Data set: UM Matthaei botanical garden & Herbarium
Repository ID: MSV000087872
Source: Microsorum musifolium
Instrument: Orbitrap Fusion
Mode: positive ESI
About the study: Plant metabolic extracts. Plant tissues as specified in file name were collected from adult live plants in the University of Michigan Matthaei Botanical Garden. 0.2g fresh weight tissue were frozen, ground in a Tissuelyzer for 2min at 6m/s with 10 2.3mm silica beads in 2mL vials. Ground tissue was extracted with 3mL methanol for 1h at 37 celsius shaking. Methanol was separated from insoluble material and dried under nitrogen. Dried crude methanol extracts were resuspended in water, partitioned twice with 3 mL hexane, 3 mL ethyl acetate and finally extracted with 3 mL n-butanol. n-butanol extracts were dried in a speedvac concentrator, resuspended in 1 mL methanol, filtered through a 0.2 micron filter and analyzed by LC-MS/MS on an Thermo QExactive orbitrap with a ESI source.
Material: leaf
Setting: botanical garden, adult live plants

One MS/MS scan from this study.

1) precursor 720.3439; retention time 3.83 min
242.1020:24[C11H16NO5+] 380.2430:4[C21H34NO5+] 390.2272:5[C22H32NO5+] 408.2379:49[C22H34NO6+] 426.2483:100[C22H36NO7+] 570.2911:4[C28H44NO11+] 588.3013:36[C28H46NO12+] 720.3430:65[precursor]
Interpretation: The ion is best explained as C33H54NO16+.
